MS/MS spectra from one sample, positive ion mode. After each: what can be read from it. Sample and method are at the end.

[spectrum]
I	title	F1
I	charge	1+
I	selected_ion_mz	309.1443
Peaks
* 309.1440 -> 1000 [C15H21N2O5+ (precursor)]
* 292.1189 -> 84 [C15H18NO5+ loss of NH3]
* 291.1702 -> 83
* 291.1332 -> 283 [C15H19N2O4+ loss of H2O]
* 291.0941 -> 34
* 277.1188 -> 266 [C14H17N2O4+ loss of CH4O]
* 274.1075 -> 45 [C15H16NO4+ loss of H2O + NH3]
* 273.1203 -> 67
* 264.1244 -> 43
* 263.1407 -> 95
* 259.1064 -> 50
* 249.1223 -> 106
* 246.1132 -> 41 [C14H16NO3+ loss of CH5NO2]
* 245.1276 -> 56 [C14H17N2O2+ loss of CH2O2 + H2O]
* 231.1124 -> 54 [C13H15N2O2+ loss of C2H6O3]
* 219.1142 -> 64
* 203.1047 -> 41
* 185.0957 -> 38 [C13H13O+]
* 175.1111 -> 42 [C12H15O+]
* 161.0961 -> 43 [C11H13O+]
* 152.0707 -> 56 [C8H10NO2+]
* 147.0917 -> 81 [C9H11N2+]
* 147.0802 -> 38 [C10H11O+]
* 138.0914 -> 63 [C8H12NO+]
* 133.1010 -> 38
* 125.0598 -> 34 [C7H9O2+]
* 124.0759 -> 83 [C7H10NO+]
* 123.0802 -> 54 [C8H11O+]
* 120.0810 -> 42 [C8H10N+]
* 119.0857 -> 47 [C9H11+]
* 109.0649 -> 46 [C7H9O+]
* 107.0860 -> 37 [C8H11+]
* 99.0445 -> 39 [C5H7O2+]
* 98.0608 -> 38 [C5H8NO+]
* 95.0496 -> 50 [C6H7O+]
* 83.0498 -> 35 [C5H7O+]
Assignment: The ion is C15H21N2O5+. It comes off at 3.5 min.

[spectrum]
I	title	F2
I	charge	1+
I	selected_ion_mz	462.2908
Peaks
* 445.2643 -> 230 [C19H41O11+ loss of NH3]
* 404.1893 -> 51
* 357.2115 -> 23
* 295.1746 -> 25
* 251.1491 -> 39
* 239.1492 -> 23
* 215.1273 -> 21
* 207.1228 -> 48 [C9H19O5+]
* 195.1229 -> 67 [C8H19O5+]
* 189.1124 -> 60 [C9H17O4+]
* 177.1122 -> 103 [C8H17O4+]
* 171.1017 -> 22
* 151.0967 -> 30
* 145.0860 -> 257 [C7H13O3+]
* 133.0861 -> 914
* 107.0706 -> 20
* 101.0602 -> 165 [C5H9O2+]
* 99.0445 -> 25
* 89.0603 -> 1000 [C4H9O2+]
* 87.0447 -> 98 [C4H7O2+]
* 83.0498 -> 23
Assignment: Likely formula C19H40O11 ([M+NH4]+, ion C19H44NO11+). It comes off at 3.6 min.

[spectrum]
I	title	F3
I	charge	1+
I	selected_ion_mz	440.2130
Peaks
* 440.2131 -> 1000 [C18H34NO11+ (precursor)]
* 423.1688 -> 24
* 423.1270 -> 26
* 422.2047 -> 51
* 405.1620 -> 50
* 405.1170 -> 25
* 394.2075 -> 364 [C17H32NO9+ loss of CH2O2]
* 387.1464 -> 29
* 377.1237 -> 21
* 350.1817 -> 42 [C15H28NO8+ loss of C3H6O3]
* 336.1653 -> 34 [C14H26NO8+]
* 318.1551 -> 87 [C14H24NO7+]
* 306.1551 -> 153 [C13H24NO7+]
* 292.1387 -> 83 [C12H22NO7+]
* 278.1592 -> 70 [C12H24NO6+]
* 262.1287 -> 236 [C11H20NO6+]
* 260.1501 -> 26 [C12H22NO5+]
* 234.1335 -> 248 [C10H20NO5+]
* 218.1382 -> 53 [C10H20NO4+]
* 218.1027 -> 96 [C9H16NO5+]
* 190.1074 -> 97 [C8H16NO4+]
* 174.1127 -> 34 [C8H16NO3+]
* 172.0973 -> 49 [C8H14NO3+]
* 160.0969 -> 176 [C7H14NO3+]
* 146.0813 -> 117 [C6H12NO3+]
* 138.0918 -> 21 [C8H12NO+]
* 128.0708 -> 199 [C6H10NO2+]
* 117.0549 -> 359 [C5H9O3+]
* 112.0760 -> 31 [C6H10NO+]
* 111.0445 -> 26 [C6H7O2+]
* 102.0915 -> 42 [C5H12NO+]
* 100.0762 -> 122 [C5H10NO+]
* 95.0498 -> 21 [C6H7O+]
* 86.0606 -> 27 [C4H8NO+]
* 84.0815 -> 24 [C5H10N+]
* 82.0657 -> 34 [C5H8N+]
Assignment: Likely formula C18H33NO11 ([M+H]+, ion C18H34NO11+). Class: Carboxylic acids and derivatives. It comes off at 3.6 min.

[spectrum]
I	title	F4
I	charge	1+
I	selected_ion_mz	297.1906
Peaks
* 280.1473 -> 56
* 279.1305 -> 21
* 252.1525 -> 20
* 177.1121 -> 59 [C8H17O4+]
* 176.0993 -> 20
* 147.1015 -> 162 [C7H15O3+]
* 133.0860 -> 380
* 132.0736 -> 27
* 131.0703 -> 39
* 104.0427 -> 74
* 103.0758 -> 1000 [C5H11O2+]
* 103.0395 -> 151 [C4H7O3+]
* 90.0636 -> 34
* 89.0603 -> 855 [C4H9O2+]
* 88.0479 -> 28
* 87.0446 -> 78 [C4H7O2+]
Assignment: Likely formula C13H28O7 ([M+H]+, ion C13H29O7+). It comes off at 3.6 min.
Structure candidates for C13H28O7 [M+H]+, most likely first: hexaethylene glycol monomethyl ether, COCCOCCOCCOCCOCCOCCO 0.46 | other 0.54

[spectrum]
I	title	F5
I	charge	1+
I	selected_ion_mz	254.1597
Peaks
* 237.1332 -> 280 [C10H21O6+ loss of NH3]
* 236.1630 -> 52
* 236.1261 -> 64
* 236.0903 -> 21
* 222.0754 -> 21
* 209.1284 -> 68
* 194.1164 -> 27
* 194.0810 -> 23
* 179.1277 -> 174 [C8H19O4+ loss of C2H5NO2]
* 165.1122 -> 65 [C7H17O4+ loss of C3H7NO2]
* 165.0757 -> 34
* 163.0965 -> 70 [C7H15O4+ loss of C3H9NO2]
* 154.0862 -> 35
* 147.1015 -> 513 [C7H15O3+]
* 147.0652 -> 62
* 145.0495 -> 39
* 135.1015 -> 54 [C6H15O3+]
* 131.0703 -> 50 [C6H11O3+]
* 119.0706 -> 22
* 117.0912 -> 1000 [C6H13O2+]
* 117.0550 -> 66 [C5H9O3+]
* 107.0706 -> 25
* 103.0757 -> 381 [C5H11O2+]
* 103.0394 -> 719 [C4H7O3+]
* 89.0602 -> 159 [C4H9O2+]
* 87.0446 -> 115 [C4H7O2+]
* 84.0812 -> 24
Assignment: Likely formula C10H20O6 ([M+NH4]+, ion C10H24NO6+). Class: Carboxylic acids and derivatives. It comes off at 3.6 min.

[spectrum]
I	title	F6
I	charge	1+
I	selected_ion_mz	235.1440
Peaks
* 235.1448 -> 656 [C13H19N2O2+ (precursor)]
* 217.1357 -> 67
* 217.0972 -> 23
* 217.0611 -> 24
* 203.1179 -> 1000 [C12H15N2O+ loss of CH4O]
* 190.0860 -> 20
* 188.0946 -> 41
* 175.1232 -> 55 [C11H15N2+ loss of C2H4O2]
* 175.1111 -> 23
* 175.0737 -> 21
* 161.0710 -> 21
* 146.0839 -> 45
* 143.0339 -> 39
* 133.1013 -> 21
* 119.0858 -> 25
* 115.0391 -> 27
* 101.0601 -> 37
Assignment: Likely formula C13H18N2O2 ([M+H]+, ion C13H19N2O2+). It comes off at 3.6 min.

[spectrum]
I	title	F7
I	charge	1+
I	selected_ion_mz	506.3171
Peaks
* 489.2912 -> 188 [C21H45O12+ loss of NH3]
* 295.1745 -> 21
* 251.1484 -> 31
* 239.1486 -> 30
* 215.1281 -> 27
* 195.1228 -> 57 [C8H19O5+]
* 189.1123 -> 67 [C9H17O4+]
* 177.1122 -> 140 [C8H17O4+]
* 171.1017 -> 22
* 145.0860 -> 191 [C7H13O3+]
* 133.0861 -> 1000
* 131.0705 -> 25
* 101.0602 -> 127 [C5H9O2+]
* 99.0448 -> 27
* 89.0603 -> 998 [C4H9O2+]
* 87.0447 -> 103 [C4H7O2+]
* 83.0497 -> 23
Assignment: Likely formula C21H44O12 ([M+NH4]+, ion C21H48NO12+). It comes off at 3.8 min.
Structure candidates for C21H44O12 [M+NH4]+, most likely first: OCCOCCOCCOCCOCCOCC(O)COCCOCCOCCOCCO (in silico) 0.06 | OCCOCCOCCOCCOCCOCCOCC(O)COCCOCCOCCO (in silico) 0.06 | other 0.88

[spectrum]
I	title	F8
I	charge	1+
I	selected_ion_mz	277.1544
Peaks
* 277.1549 -> 553 [C15H21N2O3+ (precursor)]
* 259.1427 -> 44
* 259.1070 -> 51
* 245.1285 -> 1000 [C14H17N2O2+ loss of CH4O]
* 231.1122 -> 25
* 230.1046 -> 29
* 217.1357 -> 45
* 217.0971 -> 25
* 202.1092 -> 41
Assignment: Ion formula probably C15H21N2O3+. It comes off at 3.8 min.
Structure candidates for C15H20N2O3 [M+H]+, most likely first: COC12ONC(c3ccccc3O)C1N1CCC2CC1 0.18 | other 0.82

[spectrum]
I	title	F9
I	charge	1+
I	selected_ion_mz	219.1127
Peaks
* 219.1136 -> 1000 [C12H15N2O2+ (precursor)]
* 201.1032 -> 201 [C12H13N2O+ loss of H2O]
* 201.0669 -> 61
* 191.1038 -> 22
* 188.0707 -> 664 [C11H10NO2+ loss of CH5N]
* 187.0870 -> 50 [C11H11N2O+ loss of CH4O]
* 177.1026 -> 276 [C10H13N2O+ loss of C2H2O]
* 173.1318 -> 34
* 173.1098 -> 22
* 173.0944 -> 44
* 173.0720 -> 32
* 170.0598 -> 34 [C11H8NO+ loss of CH7NO]
* 161.0714 -> 32 [C9H9N2O+ loss of C3H6O]
* 160.0757 -> 742 [C10H10NO+ loss of C2H5NO]
* 159.1151 -> 48
* 159.0918 -> 557 [C10H11N2+ loss of C2H4O2]
* 145.1013 -> 59 [C11H13+ loss of CH2N2O2]
* 145.0763 -> 34 [C9H9N2+ loss of C3H6O2]
* 145.0648 -> 23
* 144.0809 -> 162 [C10H10N+ loss of C2H5NO2]
* 142.0654 -> 25
* 135.0810 -> 22
* 132.0810 -> 104 [C9H10N+ loss of C3H5NO2]
* 132.0446 -> 26
* 131.0855 -> 38 [C10H11+ loss of C2H4N2O2]
* 130.0653 -> 46 [C9H8N+ loss of C3H7NO2]
* 120.0810 -> 53 [C8H10N+ loss of C4H5NO2]
* 119.0859 -> 23
* 115.0543 -> 26
* 107.0858 -> 24
* 105.0701 -> 33 [C8H9+]
* 99.0444 -> 23
* 95.0497 -> 22
* 93.0703 -> 26
* 91.0546 -> 27
* 81.0706 -> 27
Assignment: Likely formula C12H14N2O2 ([M+H]+, ion C12H15N2O2+). Class: Indoles and derivatives. It comes off at 3.8 min.
Structure candidates for C12H14N2O2 [M+H]+, most likely first: N-Acetylserotonin, CC(=O)NCCc1c[nH]c2ccc(O)cc12 0.11 | 3a-acetoxyl-1,2,3,3a,8,8a-hexahydropyrrolo-[2,3-b]indol, CC(=O)OC12CCNC1Nc1ccccc12 0.03 | other 0.86

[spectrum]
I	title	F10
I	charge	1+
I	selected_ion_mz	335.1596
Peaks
* 335.1595 -> 705 [C17H23N2O5+ (precursor)]
* 317.1851 -> 30
* 317.1473 -> 97
* 317.1106 -> 47
* 303.1339 -> 1000 [C16H19N2O4+ loss of CH4O]
* 285.1214 -> 21
* 275.1382 -> 54 [C15H19N2O3+ loss of C2H4O2]
* 271.1069 -> 55 [C15H15N2O3+ loss of C2H8O2]
* 249.1244 -> 23
* 243.1146 -> 50
* 230.1039 -> 73
* 229.0978 -> 185 [C13H13N2O2+]
* 202.1089 -> 20
* 194.1179 -> 40 [C11H16NO2+]
* 175.0876 -> 22
* 147.1170 -> 21
* 138.0911 -> 21
Assignment: The ion is C17H23N2O5+. It comes off at 3.9 min.

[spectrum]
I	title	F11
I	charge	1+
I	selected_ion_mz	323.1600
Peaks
* 323.1597 -> 1000 [C16H23N2O5+ (precursor)]
* 306.1359 -> 31
* 305.1852 -> 49
* 305.1497 -> 648 [C16H21N2O4+ loss of H2O]
* 305.1092 -> 46
* 291.1335 -> 227 [C15H19N2O4+ loss of CH4O]
* 291.0751 -> 53
* 287.1319 -> 33
* 279.1124 -> 136
* 277.1541 -> 65 [C15H21N2O3+ loss of CH2O2]
* 273.1240 -> 65 [C15H17N2O3+ loss of CH6O2]
* 263.1385 -> 66 [C14H19N2O3+ loss of C2H4O2]
* 259.1344 -> 32
* 259.1062 -> 44
* 249.1268 -> 31
* 245.1294 -> 318 [C14H17N2O2+ loss of C2H6O3]
* 241.1213 -> 25
* 231.1128 -> 26 [C13H15N2O2+ loss of C3H8O3]
* 217.1344 -> 32 [C13H17N2O+]
* 213.1265 -> 24
* 199.1119 -> 26 [C14H15O+]
* 189.0894 -> 30
* 175.1112 -> 27 [C12H15O+]
* 173.0960 -> 28 [C12H13O+]
* 171.1174 -> 24
* 145.1012 -> 27 [C11H13+]
* 138.0916 -> 24
* 135.0808 -> 27
* 124.0760 -> 57 [C7H10NO+]
* 123.0810 -> 29 [C8H11O+]
* 121.0653 -> 27 [C8H9O+]
* 119.0858 -> 32 [C9H11+]
* 109.0652 -> 33 [C7H9O+]
* 102.0918 -> 43 [C5H12NO+]
* 99.0447 -> 27 [C5H7O2+]
* 93.0704 -> 27 [C7H9+]
Assignment: The ion is C16H23N2O5+. It comes off at 4.0 min.

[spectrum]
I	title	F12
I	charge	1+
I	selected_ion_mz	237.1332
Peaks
* 219.1015 -> 22
* 205.0968 -> 33
* 195.1493 -> 61
* 191.1059 -> 40
* 177.0902 -> 55
* 173.0959 -> 28
* 149.0962 -> 36
* 124.0759 -> 23
* 117.0549 -> 1000 [C5H9O3+]
* 103.0757 -> 471 [C5H11O2+]
Assignment: Likely formula C10H20O6 ([M+H]+, ion C10H21O6+). Class: Carboxylic acids and derivatives. It comes off at 4.0 min.
Structure candidates for C10H20O6 [M+H]+, most likely first: methyl 2-[2-[2-(2-methoxyethoxy)ethoxy]ethoxy]acetate, COCCOCCOCCOCC(=O)OC 0.39 | 2-[2-(2-methoxyethoxy)ethoxy]ethyl 2-methoxyacetate, COCCOCCOCCOC(=O)COC 0.24 | other 0.37

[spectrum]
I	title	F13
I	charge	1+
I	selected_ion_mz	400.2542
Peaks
* 383.1783 -> 46
* 383.1387 -> 60
* 365.1648 -> 111
* 365.1274 -> 88
* 355.1966 -> 277 [C15H31O9+ loss of C2H7N]
* 347.1543 -> 85
* 347.1163 -> 35
* 337.1330 -> 58
* 329.1428 -> 39
* 319.1583 -> 36
* 319.1216 -> 57
* 301.1476 -> 41
* 291.1262 -> 32
* 287.1314 -> 25
* 283.1359 -> 25
* 273.1155 -> 33
* 267.1451 -> 30
* 259.1339 -> 27
* 245.1175 -> 31
* 177.1125 -> 67 [C8H17O4+]
* 161.0811 -> 140 [C7H13O4+]
* 155.0341 -> 29
* 151.0757 -> 29
* 147.1017 -> 75 [C7H15O3+]
* 147.0657 -> 25
* 133.0861 -> 274
* 125.0600 -> 25
* 117.0550 -> 1000 [C5H9O3+]
* 111.0445 -> 32
* 103.0758 -> 132 [C5H11O2+]
* 103.0394 -> 124 [C4H7O3+]
* 101.0604 -> 30
* 99.0445 -> 45 [C5H7O2+]
* 95.0494 -> 25
* 89.0603 -> 301 [C4H9O2+]
* 87.0447 -> 50 [C4H7O2+]
Assignment: Likely formula C17H34O9 ([M+NH4]+, ion C17H38NO9+). Class: Carboxylic acids and derivatives. It comes off at 4.0 min.
Structure candidates for C17H34O9 [M+NH4]+, most likely first: CCOC(=O)CCOCCOCCOCCOCCOCCOCCO 0.44 | CCOCCOCCOCCOCCOCCOCCOCC(=O)OC 0.03 | other 0.53

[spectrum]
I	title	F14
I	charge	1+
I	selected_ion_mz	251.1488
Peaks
* 234.1124 -> 44
* 233.1648 -> 64
* 233.1181 -> 52
* 233.0917 -> 80
* 219.1129 -> 74
* 215.1054 -> 24
* 206.1181 -> 33
* 205.1205 -> 43
* 191.1046 -> 39
* 187.1115 -> 43
* 180.1020 -> 35
* 179.0922 -> 37
* 173.0957 -> 37
* 163.1114 -> 33
* 163.0752 -> 26
* 161.0962 -> 22
* 159.1168 -> 34
* 159.0804 -> 25
* 149.0961 -> 41 [C10H13O+]
* 147.0808 -> 23
* 145.1013 -> 44
* 135.0805 -> 30
* 133.1013 -> 23
* 131.0853 -> 25
* 123.0807 -> 28
* 121.0651 -> 22
* 120.0811 -> 48
* 119.0859 -> 24
* 117.0549 -> 1000 [C5H9O3+]
* 107.0859 -> 29
* 105.0703 -> 30
* 101.0602 -> 74 [C5H9O2+]
* 93.0703 -> 23
* 91.0548 -> 31
* 89.0603 -> 29
* 87.0448 -> 24
Assignment: Likely formula C11H22O6 ([M+H]+, ion C11H23O6+). It comes off at 4.0 min.
Structure candidates for C11H22O6 [M+H]+, most likely first: 2-[2-(2-ethoxyethoxy)ethoxy]ethyl 2-methoxyacetate, CCOCCOCCOCCOC(=O)COC 0.07 | methyl 2-[2-[2-(2-ethoxyethoxy)ethoxy]ethoxy]acetate, CCOCCOCCOCCOCC(=O)OC 0.03 | other 0.90

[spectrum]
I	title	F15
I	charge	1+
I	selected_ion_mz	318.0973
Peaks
* 318.0965 -> 127 [C16H16NO6+ (precursor)]
* 300.1552 -> 37
* 300.1216 -> 35
* 300.0866 -> 1000 [C16H14NO5+ loss of H2O]
* 283.1537 -> 61
* 283.1174 -> 62
* 265.1434 -> 96
* 265.1075 -> 38
* 258.0745 -> 38
* 256.0967 -> 187 [C15H14NO3+ loss of CH2O3]
* 247.1329 -> 41
* 241.0732 -> 46
* 237.1122 -> 26
* 225.1121 -> 22
* 223.0966 -> 25
* 219.1375 -> 24
* 217.0491 -> 28
* 205.1223 -> 25
* 177.0908 -> 22
* 165.0547 -> 126 [C9H9O3+]
* 159.1169 -> 27
* 154.0499 -> 1000 [C7H8NO3+]
* 153.0910 -> 23
* 143.0451 -> 56
* 135.0804 -> 21
* 109.0651 -> 27
* 107.0859 -> 22
* 99.0445 -> 38
* 95.0497 -> 33
* 92.0501 -> 36
Assignment: Likely formula C16H15NO6 ([M+H]+, ion C16H16NO6+). It comes off at 4.1 min.

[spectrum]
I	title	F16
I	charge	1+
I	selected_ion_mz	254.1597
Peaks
* 237.1331 -> 96 [C10H21O6+ loss of NH3]
* 237.1116 -> 21
* 236.1643 -> 31
* 236.1268 -> 42
* 222.1849 -> 24
* 222.1132 -> 24
* 208.1323 -> 20
* 177.0911 -> 20
* 154.0862 -> 27
* 117.0549 -> 1000 [C5H9O3+]
* 103.0758 -> 537 [C5H11O2+]
Assignment: The ion is C10H24NO6+. Class: Carboxylic acids and derivatives. It comes off at 4.1 min.

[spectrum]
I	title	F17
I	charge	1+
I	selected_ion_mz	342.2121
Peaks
* 325.1842 -> 95
* 325.1270 -> 56
* 307.1527 -> 31
* 307.1165 -> 65
* 293.1603 -> 26
* 289.1422 -> 26
* 289.1061 -> 33
* 279.1230 -> 35
* 261.1121 -> 32
* 219.1009 -> 23
* 205.1067 -> 31
* 177.1129 -> 28
* 175.0965 -> 37
* 161.0808 -> 40
* 133.0861 -> 134
* 131.0705 -> 174 [C6H11O3+]
* 117.0549 -> 198 [C5H9O3+]
* 103.0757 -> 31
* 103.0395 -> 105 [C4H7O3+]
* 99.0445 -> 1000 [C5H7O2+]
* 89.0603 -> 259 [C4H9O2+]
* 87.0447 -> 441 [C4H7O2+]
Assignment: Likely formula C14H28O8 ([M+NH4]+, ion C14H32NO8+). It comes off at 4.1 min.
Structure candidates for C14H28O8 [M+NH4]+, most likely first: COC(=O)CCOCCOCCOCCOCCOCCO 0.23 | other 0.77

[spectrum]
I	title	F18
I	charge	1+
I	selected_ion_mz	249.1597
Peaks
* 249.1604 -> 1000 [C14H21N2O2+ (precursor)]
* 232.1076 -> 33
* 231.1492 -> 153 [C14H19N2O+ loss of H2O]
* 231.1122 -> 43
* 231.1040 -> 33
* 217.1339 -> 64 [C13H17N2O+ loss of CH4O]
* 217.0991 -> 38
* 206.1299 -> 20
* 204.1017 -> 24 [C12H14NO2+ loss of C2H7N]
* 203.1554 -> 21
* 203.1049 -> 36
* 191.1062 -> 25
* 189.1277 -> 33 [C13H17O+ loss of CH4N2O]
* 189.1027 -> 80 [C11H13N2O+ loss of C3H8O]
* 189.0901 -> 22 [C12H13O2+ loss of C2H8N2]
* 185.1326 -> 20
* 175.1119 -> 27 [C12H15O+ loss of C2H6N2O]
* 175.0745 -> 19
* 173.1088 -> 21
* 173.0942 -> 21
* 171.1169 -> 30 [C13H15+ loss of CH6N2O2]
* 161.0960 -> 46 [C11H13O+ loss of C3H8N2O]
* 157.1011 -> 28 [C12H13+ loss of C2H8N2O2]
* 147.0805 -> 24 [C10H11O+]
* 145.1010 -> 33 [C11H13+]
* 143.0858 -> 24 [C11H11+]
* 133.1013 -> 31
* 131.0856 -> 26 [C10H11+]
* 126.0916 -> 52 [C7H12NO+]
* 124.0759 -> 500 [C7H10NO+]
* 121.0653 -> 19
* 119.0858 -> 32 [C9H11+]
* 107.0859 -> 24 [C8H11+]
* 105.0703 -> 30 [C8H9+]
* 93.0704 -> 23 [C7H9+]
* 83.0861 -> 37 [C6H11+]
Assignment: Ion formula probably C14H21N2O2+. It comes off at 4.1 min.

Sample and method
Source given for the study: environmental samples
Mass spectrometer: Q Exactive
Preparation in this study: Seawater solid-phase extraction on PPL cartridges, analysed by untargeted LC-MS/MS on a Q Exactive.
Material: coastal sea water DOM
Extract: PPL solid-phase extraction
Project: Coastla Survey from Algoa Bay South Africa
